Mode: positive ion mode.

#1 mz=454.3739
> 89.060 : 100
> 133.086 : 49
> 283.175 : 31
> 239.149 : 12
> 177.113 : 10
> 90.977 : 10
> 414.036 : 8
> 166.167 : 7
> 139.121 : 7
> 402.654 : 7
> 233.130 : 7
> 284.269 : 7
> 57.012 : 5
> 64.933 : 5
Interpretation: Likely formula C23H48O7 ([M+NH4]+, ion C23H52NO7+). Class: Organooxygen compounds. RT 5.4 min.
Peak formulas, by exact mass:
m/z 89.060 C4H9O2+
m/z 133.086 C6H13O3+
m/z 177.113 C8H17O4+
m/z 239.149 C10H23O6+
m/z 283.175 C12H27O7+
Structure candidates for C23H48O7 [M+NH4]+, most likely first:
CCCCCCCCCCCOCCOCCOCCOCCOCCOCCO 0.13
CCCCCCCCCC(C)OCCOCCOCCOCCOCCOCCO (in silico) 0.11
CCCCCCC(CCCC)OCCOCCOCCOCCOCCOCCO 0.03
CCCCCCCCC(CC)OCCOCCOCCOCCOCCOCCO (in silico) 0.03
other 0.70

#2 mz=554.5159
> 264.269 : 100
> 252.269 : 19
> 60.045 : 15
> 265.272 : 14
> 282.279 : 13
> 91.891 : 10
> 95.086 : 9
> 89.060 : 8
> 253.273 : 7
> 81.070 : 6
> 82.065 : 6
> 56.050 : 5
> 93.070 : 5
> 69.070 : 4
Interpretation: Likely formula C34H67NO4 ([M+H]+, ion C34H68NO4+). Class: Sphingolipids. RT 7.4 min.
Peak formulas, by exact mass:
m/z 56.050 C3H6N+
m/z 60.045 C2H6NO+
m/z 69.070 C5H9+
m/z 81.070 C6H9+
m/z 82.065 C5H8N+
m/z 93.070 C7H9+
m/z 95.086 C7H11+
m/z 252.269 C17H34N+
m/z 264.269 C18H34N+
m/z 282.279 C18H36NO+

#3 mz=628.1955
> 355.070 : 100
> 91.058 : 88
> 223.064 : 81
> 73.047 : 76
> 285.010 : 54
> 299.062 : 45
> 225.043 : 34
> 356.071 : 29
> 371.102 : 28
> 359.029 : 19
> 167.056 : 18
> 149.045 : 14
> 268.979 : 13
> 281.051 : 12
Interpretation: No annotation. RT 7.2 min.

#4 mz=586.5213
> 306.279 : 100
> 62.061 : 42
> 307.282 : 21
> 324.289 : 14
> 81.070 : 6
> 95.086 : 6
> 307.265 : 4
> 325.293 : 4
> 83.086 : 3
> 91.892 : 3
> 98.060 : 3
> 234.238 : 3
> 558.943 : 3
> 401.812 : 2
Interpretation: Likely formula C38H67NO3 ([M+H]+, ion C38H68NO3+). RT 7.9 min.
Peak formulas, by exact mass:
m/z 62.061 C2H8NO+
m/z 81.070 C6H9+
m/z 95.086 C7H11+
m/z 306.279 C20H36NO+
m/z 324.289 C20H38NO2+
Structure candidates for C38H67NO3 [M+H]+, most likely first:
CCCCCC=CCC=CCCCCCCCC(=O)NCCOC(=O)CCCCCCCC=CCC=CCCCCC (in silico) 0.17
CCCCCC=CCC=CCCCCCCCC(=O)N(CCO)C(=O)CCCCCCCC=CCC=CCCCCC 0.14
other 0.69

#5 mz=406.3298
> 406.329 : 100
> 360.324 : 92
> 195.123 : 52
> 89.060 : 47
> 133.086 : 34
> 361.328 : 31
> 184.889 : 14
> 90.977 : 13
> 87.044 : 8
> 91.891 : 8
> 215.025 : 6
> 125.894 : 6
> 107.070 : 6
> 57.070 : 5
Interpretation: Likely formula C23H45NO3 ([M+Na]+, ion C23H45NNaO3+). Another ion of the same compound would help confirm this. RT 6.8 min.
Peak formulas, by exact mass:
m/z 57.070 C4H9+
m/z 87.044 C4H7O2+
m/z 107.070 C4H11O3+
m/z 360.324 C22H43NNaO+ (CH2O2 lost)
m/z 406.329 C23H45NNaO3+ precursor

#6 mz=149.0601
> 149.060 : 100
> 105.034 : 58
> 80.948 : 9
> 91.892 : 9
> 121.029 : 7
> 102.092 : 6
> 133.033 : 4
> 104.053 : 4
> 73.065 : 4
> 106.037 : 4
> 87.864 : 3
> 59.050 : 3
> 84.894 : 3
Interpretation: Likely formula C9H8O2 ([M+H]+, ion C9H9O2+). RT 6.3 min.
Peak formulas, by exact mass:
m/z 105.034 C7H5O+ (C2H4O lost)
m/z 121.029 C7H5O2+ (C2H4 lost)
m/z 149.060 C9H9O2+ precursor
Structure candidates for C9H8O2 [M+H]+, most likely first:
Cinnamic acid, O=C(O)C=Cc1ccccc1 0.43
Vinyl benzoate, C=COC(=O)c1ccccc1 0.12
other 0.45

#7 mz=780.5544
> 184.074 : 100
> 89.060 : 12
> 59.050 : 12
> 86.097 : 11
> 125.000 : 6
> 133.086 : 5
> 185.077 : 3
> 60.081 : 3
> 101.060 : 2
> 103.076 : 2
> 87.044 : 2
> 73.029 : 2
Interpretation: PC 36:5, C44H78NO8P, [M+H]+; phosphatidylcholine by its class-specific fragments. RT 7.1 min.
Peak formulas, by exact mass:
m/z 59.050 C3H7O+
m/z 86.097 C5H12N+
m/z 125.000 C2H6O4P+
m/z 184.074 C5H15NO4P+

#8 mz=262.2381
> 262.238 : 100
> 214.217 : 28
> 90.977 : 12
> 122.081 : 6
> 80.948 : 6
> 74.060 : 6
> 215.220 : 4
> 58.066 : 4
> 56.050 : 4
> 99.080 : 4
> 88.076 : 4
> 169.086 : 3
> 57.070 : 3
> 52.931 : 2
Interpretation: The ion is C14H32NO3+. RT 3.6 min.
Peak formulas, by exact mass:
m/z 56.050 C3H6N+
m/z 57.070 C4H9+
m/z 58.066 C3H8N+
m/z 74.060 C3H8NO+
m/z 88.076 C4H10NO+
m/z 99.080 C6H11O+
m/z 122.081 C4H12NO3+
m/z 214.217 C13H28NO+ (CH4O2 lost)
m/z 262.238 C14H32NO3+ precursor
Structure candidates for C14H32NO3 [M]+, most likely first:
CCCCCCCCCC[N+](O)(CCO)CCO (in silico) 0.15
other 0.85

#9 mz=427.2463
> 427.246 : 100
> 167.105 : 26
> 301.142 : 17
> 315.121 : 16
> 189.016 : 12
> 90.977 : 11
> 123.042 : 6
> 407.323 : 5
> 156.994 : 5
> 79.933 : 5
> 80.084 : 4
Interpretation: Likely formula C24H36O5 ([M+Na]+, ion C24H36NaO5+). RT 6.4 min.
Peak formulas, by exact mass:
m/z 123.042 C5H8NaO2+
m/z 167.105 C8H16NaO2+
m/z 189.016 C8H6NaO4+
m/z 301.142 C16H22NaO4+
m/z 315.121 C16H20NaO5+
m/z 427.246 C24H36NaO5+ precursor
Structure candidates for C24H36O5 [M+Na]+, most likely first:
CCCCC(CC)COC(=O)c1ccccc1C(=O)OCC(CC)CCC(C)=O (in silico) 0.14
2-O-octanoyl 1-O-octyl benzene-1,2-dicarboxylate, CCCCCCCCOC(=O)c1ccccc1C(=O)OC(=O)CCCCCCC 0.12
other 0.74

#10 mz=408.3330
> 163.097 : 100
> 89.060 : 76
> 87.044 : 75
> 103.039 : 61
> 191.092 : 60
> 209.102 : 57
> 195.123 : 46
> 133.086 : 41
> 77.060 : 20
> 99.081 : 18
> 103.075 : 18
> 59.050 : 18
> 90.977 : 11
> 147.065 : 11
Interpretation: Likely formula C21H42O6 ([M+NH4]+, ion C21H46NO6+). RT 6.1 min.
Peak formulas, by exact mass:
m/z 59.050 C3H7O+
m/z 77.060 C3H9O2+
m/z 87.044 C4H7O2+
m/z 99.081 C6H11O+
m/z 103.039 C4H7O3+
m/z 103.075 C5H11O2+
m/z 147.065 C6H11O4+
m/z 163.097 C7H15O4+
m/z 191.092 C8H15O5+
m/z 195.123 C8H19O5+
m/z 209.102 C8H17O6+
Structure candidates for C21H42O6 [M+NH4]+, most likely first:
2-[2-[2-(2-tridecoxyethoxy)ethoxy]ethoxy]acetic acid, CCCCCCCCCCCCCOCCOCCOCCOCC(=O)O 0.30
other 0.70

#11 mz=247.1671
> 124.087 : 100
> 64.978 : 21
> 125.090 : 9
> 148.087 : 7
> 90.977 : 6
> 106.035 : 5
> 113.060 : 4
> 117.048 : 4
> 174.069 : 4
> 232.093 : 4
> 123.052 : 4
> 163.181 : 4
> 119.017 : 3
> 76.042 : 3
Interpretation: The ion is C12H19N6+. RT 4.5 min.
Peak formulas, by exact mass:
m/z 124.087 C6H10N3+
m/z 148.087 C8H10N3+ (C4H9N3 lost)

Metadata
Mass spectrometer: Q Exactive
This injection: method: C18 positive mode DDA Q Exactive; run type: blank
Study: Maternal Infant Mouse Antibiotics
